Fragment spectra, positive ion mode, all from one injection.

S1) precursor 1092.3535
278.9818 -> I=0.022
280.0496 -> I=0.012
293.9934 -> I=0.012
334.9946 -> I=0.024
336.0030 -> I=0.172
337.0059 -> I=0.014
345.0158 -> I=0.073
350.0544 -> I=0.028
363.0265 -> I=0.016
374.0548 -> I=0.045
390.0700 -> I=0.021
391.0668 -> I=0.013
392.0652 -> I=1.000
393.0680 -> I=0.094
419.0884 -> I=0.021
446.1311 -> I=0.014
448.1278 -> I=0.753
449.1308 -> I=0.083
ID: Unassigned. Observed at 4.5 min.

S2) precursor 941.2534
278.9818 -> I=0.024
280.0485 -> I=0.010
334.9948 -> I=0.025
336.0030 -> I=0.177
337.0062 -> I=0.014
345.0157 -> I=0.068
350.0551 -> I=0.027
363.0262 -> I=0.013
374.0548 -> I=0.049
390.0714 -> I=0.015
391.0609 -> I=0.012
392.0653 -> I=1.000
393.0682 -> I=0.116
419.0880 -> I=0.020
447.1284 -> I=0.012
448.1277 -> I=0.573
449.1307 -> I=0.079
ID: Not annotated. Observed at 4.5 min.

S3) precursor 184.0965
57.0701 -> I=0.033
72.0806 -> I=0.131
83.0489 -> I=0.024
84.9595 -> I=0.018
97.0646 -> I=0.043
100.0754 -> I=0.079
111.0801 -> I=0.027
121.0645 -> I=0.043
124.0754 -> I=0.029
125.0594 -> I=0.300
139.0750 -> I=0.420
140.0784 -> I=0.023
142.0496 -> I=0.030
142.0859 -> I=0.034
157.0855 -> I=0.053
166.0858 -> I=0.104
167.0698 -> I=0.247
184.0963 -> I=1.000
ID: Composition C9H14NO3+; not identified further. Observed at 3.9 min.

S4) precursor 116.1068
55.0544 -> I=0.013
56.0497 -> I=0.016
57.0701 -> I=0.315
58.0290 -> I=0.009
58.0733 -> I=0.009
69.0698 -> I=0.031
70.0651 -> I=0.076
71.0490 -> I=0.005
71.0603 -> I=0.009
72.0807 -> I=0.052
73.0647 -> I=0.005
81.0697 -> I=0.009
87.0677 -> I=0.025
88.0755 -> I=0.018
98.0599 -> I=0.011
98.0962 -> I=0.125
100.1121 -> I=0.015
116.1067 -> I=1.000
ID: Composition C6H14NO+; not identified further. Observed at 3.9 min.

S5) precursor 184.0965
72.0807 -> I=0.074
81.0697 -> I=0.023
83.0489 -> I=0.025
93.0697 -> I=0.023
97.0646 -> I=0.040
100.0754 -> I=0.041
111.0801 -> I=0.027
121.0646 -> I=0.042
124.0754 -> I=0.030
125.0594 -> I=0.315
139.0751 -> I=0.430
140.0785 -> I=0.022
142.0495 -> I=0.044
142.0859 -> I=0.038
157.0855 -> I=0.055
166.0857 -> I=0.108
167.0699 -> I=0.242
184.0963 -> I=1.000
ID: Ion C9H14NO3+, likely [M+H]+ of C9H13NO3; structure open. Observed at 4.2 min.
Ranked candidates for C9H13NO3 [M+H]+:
- 0.15 3-Aipta, CC(=O)C1=C(O)C(C(C)C)NC1=O
- 0.85 something else

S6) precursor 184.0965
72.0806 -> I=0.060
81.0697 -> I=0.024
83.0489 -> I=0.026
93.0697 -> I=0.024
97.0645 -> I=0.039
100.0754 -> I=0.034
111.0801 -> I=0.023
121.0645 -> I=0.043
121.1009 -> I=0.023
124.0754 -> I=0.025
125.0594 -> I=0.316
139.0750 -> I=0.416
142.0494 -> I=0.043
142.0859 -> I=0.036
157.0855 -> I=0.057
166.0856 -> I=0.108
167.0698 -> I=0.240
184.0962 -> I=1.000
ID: Ion C9H14NO3+, likely [M+H]+ of C9H13NO3; structure open. Observed at 4.4 min.
Ranked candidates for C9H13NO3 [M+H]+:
- 0.15 3-Aipta, CC(=O)C1=C(O)C(C(C)C)NC1=O
- 0.85 something else

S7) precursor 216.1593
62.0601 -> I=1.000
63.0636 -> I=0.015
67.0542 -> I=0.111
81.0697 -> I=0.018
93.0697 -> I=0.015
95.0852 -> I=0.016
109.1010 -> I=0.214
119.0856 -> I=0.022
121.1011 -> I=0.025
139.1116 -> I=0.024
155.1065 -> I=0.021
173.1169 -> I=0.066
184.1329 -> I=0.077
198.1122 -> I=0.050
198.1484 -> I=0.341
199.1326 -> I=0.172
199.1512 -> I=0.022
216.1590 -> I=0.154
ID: Main product ions: 199.1326 C11H19O3+, 198.1484 C11H20NO2+, 109.1010 C8H13+, 62.0601 C2H8NO+. Composition C11H22NO3+; not identified further. Observed at 4.1 min.

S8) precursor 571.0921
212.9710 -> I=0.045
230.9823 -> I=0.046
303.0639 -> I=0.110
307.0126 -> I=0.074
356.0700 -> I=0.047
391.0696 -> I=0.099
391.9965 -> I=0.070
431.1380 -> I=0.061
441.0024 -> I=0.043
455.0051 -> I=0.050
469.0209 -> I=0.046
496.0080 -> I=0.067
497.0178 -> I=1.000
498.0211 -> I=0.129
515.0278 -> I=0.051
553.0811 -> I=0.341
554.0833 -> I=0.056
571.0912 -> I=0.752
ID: No annotation. Observed at 4.5 min.

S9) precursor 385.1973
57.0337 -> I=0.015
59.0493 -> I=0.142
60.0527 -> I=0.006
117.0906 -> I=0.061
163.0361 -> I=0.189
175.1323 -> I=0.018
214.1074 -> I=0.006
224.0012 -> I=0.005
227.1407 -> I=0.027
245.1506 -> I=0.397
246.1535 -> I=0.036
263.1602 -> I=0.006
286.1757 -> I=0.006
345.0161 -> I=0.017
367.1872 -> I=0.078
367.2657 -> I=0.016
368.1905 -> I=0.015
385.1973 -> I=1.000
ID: Ion C21H30NaO5+, likely [M+Na]+ of C21H30O5; structure open. Observed at 4.1 min.
Ranked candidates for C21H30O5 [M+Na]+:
- 0.06 CC1CC(=O)C2=C(O1)OC1(C)CCC3(O)C(C)(C)CCC(=O)C3(C)C1C2
- 0.03 Talarolutin A, CC1CC(=O)C2=C(O1)OC1(C)CCC3C(C)(C)C(O)CC(=O)C3(C)C1C2
- 0.03 CC(C=O)=CCCC(C)C1=CCC(C)(O)C1CC1=C(O)CCC(O)C1=O
- 0.88 something else

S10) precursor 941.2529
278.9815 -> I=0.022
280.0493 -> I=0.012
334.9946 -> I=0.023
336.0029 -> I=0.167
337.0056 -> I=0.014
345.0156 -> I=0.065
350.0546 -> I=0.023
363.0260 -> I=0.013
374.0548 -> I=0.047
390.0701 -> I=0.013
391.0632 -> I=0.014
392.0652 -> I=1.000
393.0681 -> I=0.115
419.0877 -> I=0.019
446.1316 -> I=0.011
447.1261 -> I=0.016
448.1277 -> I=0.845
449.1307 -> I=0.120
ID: Unassigned. Observed at 4.7 min.

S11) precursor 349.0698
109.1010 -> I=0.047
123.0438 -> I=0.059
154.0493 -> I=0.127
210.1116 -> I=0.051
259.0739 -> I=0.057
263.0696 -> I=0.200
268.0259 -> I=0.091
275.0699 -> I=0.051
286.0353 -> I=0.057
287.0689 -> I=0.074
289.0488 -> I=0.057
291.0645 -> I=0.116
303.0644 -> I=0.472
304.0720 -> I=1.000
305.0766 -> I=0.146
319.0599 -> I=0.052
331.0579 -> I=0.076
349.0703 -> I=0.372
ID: Ion C20H13O6+, likely [M+H]+ of C20H12O6; structure open. Observed at 4.1 min.

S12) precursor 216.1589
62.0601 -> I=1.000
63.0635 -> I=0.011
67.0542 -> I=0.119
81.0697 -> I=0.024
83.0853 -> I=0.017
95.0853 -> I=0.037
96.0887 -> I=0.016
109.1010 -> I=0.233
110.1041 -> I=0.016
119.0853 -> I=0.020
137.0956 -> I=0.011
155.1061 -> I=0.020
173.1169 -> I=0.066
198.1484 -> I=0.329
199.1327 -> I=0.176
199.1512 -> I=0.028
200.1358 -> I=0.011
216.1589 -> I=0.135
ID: Fragments: 198.1484 C11H20NO2+, 109.1010 C8H13+, 62.0601 C2H8NO+. Ion C11H22NO3+, likely [M+H]+ of C11H21NO3; structure open. Observed at 4.6 min.
Ranked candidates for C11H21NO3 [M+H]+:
- 0.11 O=CCCCCCCCC(=O)NCCO (in silico)
- 0.07 CC(=O)CCCCCCC(=O)NCCO (in silico)
- 0.82 something else

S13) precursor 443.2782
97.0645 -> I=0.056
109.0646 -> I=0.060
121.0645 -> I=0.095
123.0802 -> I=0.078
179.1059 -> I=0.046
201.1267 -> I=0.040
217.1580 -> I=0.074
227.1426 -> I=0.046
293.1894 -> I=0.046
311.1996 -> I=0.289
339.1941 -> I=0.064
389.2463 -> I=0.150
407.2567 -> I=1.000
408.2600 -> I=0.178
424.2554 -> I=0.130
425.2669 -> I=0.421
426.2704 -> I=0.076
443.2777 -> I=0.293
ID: Composition C27H39O5+; not identified further. Observed at 4.4 min.

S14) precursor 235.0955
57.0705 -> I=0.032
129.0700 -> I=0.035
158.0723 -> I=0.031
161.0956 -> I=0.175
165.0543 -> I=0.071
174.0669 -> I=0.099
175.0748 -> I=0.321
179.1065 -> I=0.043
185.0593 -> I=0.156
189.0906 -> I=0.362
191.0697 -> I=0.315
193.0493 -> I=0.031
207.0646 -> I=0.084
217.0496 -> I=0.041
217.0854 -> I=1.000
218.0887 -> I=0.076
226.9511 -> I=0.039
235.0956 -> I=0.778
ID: Assigned ions: 217.0854 C13H13O3+, 191.0697 C11H11O3+, 189.0906 C12H13O2+, 185.0593 C12H9O2+, 175.0748 C11H11O2+, 161.0956 C11H13O+. Ion C13H15O4+, likely [M+H]+ of C13H14O4; structure open. Observed at 4.2 min.

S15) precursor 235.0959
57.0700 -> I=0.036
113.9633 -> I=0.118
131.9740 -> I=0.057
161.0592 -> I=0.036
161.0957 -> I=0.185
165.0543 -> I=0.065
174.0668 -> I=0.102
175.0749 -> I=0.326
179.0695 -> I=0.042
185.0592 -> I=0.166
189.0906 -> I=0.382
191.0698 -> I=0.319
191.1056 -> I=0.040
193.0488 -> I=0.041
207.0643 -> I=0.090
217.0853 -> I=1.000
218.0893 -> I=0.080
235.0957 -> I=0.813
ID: Assigned ions: 217.0853 C13H13O3+, 189.0906 C12H13O2+, 175.0749 C11H11O2+. Ion C13H15O4+, likely [M+H]+ of C13H14O4; structure open. Observed at 3.9 min.

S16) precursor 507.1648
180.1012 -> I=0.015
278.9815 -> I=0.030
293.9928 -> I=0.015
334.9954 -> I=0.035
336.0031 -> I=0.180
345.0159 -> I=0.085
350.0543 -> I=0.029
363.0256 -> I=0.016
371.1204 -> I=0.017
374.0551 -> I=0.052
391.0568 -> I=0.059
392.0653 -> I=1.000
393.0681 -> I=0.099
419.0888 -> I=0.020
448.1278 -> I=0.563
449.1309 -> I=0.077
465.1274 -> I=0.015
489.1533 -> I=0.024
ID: Unknown. Observed at 4.6 min.

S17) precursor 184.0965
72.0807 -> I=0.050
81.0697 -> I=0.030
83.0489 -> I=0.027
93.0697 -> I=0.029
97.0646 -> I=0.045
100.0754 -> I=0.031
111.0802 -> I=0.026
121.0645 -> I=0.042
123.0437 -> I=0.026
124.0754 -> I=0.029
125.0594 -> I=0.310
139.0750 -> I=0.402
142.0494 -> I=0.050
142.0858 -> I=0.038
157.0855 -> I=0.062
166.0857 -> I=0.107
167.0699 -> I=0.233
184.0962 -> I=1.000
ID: Ion C9H14NO3+, likely [M+H]+ of C9H13NO3; structure open. Observed at 4.6 min.
Ranked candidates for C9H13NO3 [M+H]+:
- 0.15 3-Aipta, CC(=O)C1=C(O)C(C(C)C)NC1=O
- 0.85 something else

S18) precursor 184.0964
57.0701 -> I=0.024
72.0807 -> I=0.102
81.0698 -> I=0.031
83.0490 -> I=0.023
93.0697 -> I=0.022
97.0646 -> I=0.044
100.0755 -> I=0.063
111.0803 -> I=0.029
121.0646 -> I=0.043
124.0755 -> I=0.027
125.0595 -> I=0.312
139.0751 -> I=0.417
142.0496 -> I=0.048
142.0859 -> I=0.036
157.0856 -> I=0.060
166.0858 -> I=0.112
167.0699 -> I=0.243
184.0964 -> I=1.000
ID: Fragments: 167.0699 C9H11O3+, 166.0858 C9H12NO2+, 139.0751 C8H11O2+, 125.0595 C7H9O2+. Ion C9H14NO3+, likely [M+H]+ of C9H13NO3; structure open. Observed at 4.1 min.
Ranked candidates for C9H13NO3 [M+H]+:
- 0.15 3-Aipta, CC(=O)C1=C(O)C(C(C)C)NC1=O
- 0.85 something else

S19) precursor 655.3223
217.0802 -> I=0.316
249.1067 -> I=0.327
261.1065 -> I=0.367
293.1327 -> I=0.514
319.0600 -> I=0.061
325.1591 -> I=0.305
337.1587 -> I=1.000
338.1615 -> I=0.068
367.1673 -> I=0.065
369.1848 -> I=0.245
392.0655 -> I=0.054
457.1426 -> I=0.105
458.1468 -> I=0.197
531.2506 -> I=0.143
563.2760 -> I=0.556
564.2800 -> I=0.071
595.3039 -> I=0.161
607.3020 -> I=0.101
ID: No annotation. Observed at 4.5 min.

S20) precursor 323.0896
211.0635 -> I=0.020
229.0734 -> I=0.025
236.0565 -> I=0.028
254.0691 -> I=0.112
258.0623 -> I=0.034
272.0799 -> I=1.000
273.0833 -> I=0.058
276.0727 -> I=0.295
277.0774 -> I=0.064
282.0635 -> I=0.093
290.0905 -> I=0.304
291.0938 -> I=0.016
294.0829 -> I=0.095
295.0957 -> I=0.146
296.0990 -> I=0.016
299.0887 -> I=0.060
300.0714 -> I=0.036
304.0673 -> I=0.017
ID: Unassigned. Observed at 4.0 min.

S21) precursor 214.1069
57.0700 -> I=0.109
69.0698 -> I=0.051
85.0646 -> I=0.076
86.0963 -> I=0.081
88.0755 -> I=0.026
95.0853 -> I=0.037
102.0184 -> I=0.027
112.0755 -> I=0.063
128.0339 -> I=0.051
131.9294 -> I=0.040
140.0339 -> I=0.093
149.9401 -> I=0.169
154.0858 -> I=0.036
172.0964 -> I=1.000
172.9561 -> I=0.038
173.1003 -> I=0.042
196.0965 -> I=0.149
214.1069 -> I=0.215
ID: Peaks explained: 196.0965 C10H14NO3+, 172.0964 C8H14NO3+, 140.0339 C6H6NO3+, 86.0963 C5H12N+, 85.0646 C5H9O+, 57.0700 C4H9+. Composition C10H16NO4+; not identified further. Observed at 3.9 min.

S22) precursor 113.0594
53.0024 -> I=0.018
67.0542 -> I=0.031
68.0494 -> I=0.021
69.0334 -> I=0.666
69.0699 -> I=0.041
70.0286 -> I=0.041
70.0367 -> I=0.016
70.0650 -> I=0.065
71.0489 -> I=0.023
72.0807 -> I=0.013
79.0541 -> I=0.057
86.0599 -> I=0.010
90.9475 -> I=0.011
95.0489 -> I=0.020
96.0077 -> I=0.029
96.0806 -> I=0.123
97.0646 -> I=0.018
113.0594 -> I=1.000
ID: Composition C6H9O2+; not identified further. Observed at 4.3 min.
Ranked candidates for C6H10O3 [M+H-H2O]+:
- 0.39 (Hydroxyethyl)methacrylate, C=C(C)C(=O)OCCO
- 0.61 something else

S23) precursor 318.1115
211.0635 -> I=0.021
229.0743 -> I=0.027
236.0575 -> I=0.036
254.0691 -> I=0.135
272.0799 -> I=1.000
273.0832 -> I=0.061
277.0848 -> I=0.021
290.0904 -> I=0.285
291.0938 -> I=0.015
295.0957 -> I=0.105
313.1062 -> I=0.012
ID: No annotation. Observed at 4.1 min.

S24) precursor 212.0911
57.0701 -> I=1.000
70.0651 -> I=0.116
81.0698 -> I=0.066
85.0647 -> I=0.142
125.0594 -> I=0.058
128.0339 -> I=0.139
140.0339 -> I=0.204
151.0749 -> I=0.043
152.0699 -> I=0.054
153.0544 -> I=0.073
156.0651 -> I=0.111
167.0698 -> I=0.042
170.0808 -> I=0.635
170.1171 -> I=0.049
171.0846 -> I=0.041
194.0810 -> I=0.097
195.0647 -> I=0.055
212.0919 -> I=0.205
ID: Assigned ions: 170.0808 C8H12NO3+, 57.0701 C4H9+. Composition C10H14NO4+; not identified further. Observed at 3.9 min.

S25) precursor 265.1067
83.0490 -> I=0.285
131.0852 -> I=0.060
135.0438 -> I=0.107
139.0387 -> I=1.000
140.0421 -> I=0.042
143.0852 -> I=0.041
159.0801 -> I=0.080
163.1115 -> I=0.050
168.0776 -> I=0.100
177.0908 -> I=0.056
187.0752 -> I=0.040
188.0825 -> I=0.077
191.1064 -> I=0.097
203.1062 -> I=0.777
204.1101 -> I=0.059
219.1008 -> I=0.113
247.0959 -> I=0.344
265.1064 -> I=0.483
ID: Composition C14H17O5+; not identified further. Observed at 4.3 min.

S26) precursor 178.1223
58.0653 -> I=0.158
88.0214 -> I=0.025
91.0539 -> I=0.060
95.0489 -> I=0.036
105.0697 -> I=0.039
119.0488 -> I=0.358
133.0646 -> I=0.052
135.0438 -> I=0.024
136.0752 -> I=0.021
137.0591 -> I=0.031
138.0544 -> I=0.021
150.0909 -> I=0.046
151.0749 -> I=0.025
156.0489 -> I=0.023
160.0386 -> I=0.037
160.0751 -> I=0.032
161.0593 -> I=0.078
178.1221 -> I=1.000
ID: Fragment formulas: 133.0646 C9H9O+, 119.0488 C8H7O+, 91.0539 C7H7+, 58.0653 C3H8N+. Composition C11H16NO+; not identified further. Observed at 3.9 min.
Ranked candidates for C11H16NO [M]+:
- 0.25 (2-formylphenyl)methyl-trimethylazanium, C[N+](C)(C)Cc1ccccc1C=O
- 0.04 trimethyl(phenacyl)azanium, C[N+](C)(C)CC(=O)c1ccccc1
- 0.03 (3-formylphenyl)methyl-trimethylazanium, C[N+](C)(C)Cc1cccc(C=O)c1
- 0.68 something else

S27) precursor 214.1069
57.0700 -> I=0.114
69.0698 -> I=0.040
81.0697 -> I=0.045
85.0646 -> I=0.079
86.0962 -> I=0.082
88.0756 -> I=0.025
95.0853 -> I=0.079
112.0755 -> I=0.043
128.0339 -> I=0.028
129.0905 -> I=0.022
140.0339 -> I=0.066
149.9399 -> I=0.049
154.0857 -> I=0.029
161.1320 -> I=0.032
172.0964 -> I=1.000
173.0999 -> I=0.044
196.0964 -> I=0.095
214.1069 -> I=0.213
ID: Fragment formulas: 172.0964 C8H14NO3+, 57.0700 C4H9+. Composition C10H16NO4+; not identified further. Observed at 4.3 min.

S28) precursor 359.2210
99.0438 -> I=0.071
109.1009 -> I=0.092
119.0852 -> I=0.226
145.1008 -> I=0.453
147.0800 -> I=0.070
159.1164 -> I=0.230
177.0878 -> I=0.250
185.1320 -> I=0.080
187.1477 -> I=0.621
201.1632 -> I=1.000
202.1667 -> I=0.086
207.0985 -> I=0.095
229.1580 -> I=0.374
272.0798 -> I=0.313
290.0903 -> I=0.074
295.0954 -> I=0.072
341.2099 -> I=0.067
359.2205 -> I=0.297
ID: Composition C22H31O4+; not identified further. Observed at 4.5 min.

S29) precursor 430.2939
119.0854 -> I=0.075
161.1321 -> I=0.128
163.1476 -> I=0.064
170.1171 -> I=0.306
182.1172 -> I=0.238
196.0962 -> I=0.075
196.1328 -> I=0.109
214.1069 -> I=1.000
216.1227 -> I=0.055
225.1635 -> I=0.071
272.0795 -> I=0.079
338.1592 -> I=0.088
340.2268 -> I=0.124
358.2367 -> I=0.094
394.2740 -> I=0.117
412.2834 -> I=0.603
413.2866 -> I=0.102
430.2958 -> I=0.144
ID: Level 2: C26H39NO4 | [M+H]+ | CCC(C)c1c(O)c(C(=O)C2C3C(C)CC(C)CC3C=CC2C2(C)OC2C)c(O)n1C. Observed at 4.0 min.

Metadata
MS platform: Q Exactive
Preparation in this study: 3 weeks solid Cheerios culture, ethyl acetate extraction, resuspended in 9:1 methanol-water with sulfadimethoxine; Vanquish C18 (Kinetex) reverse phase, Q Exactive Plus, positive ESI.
Study design: Nearly 200 Alternaria isolates from a citizen-science soil collection were cultured in duplicate on Cheerios solid medium and extracted with ethyl acetate. LC-MS/MS profiling was used to assess chemical feature and scaffold diversity across ITS-based clades.
Run details: method: C18 reverse phase, positive ESI, Q Exactive; extract: ethyl acetate; material: altertoxin II; run type: standard
Data set: Chemical and Genetic Fungal Diversity
Accession: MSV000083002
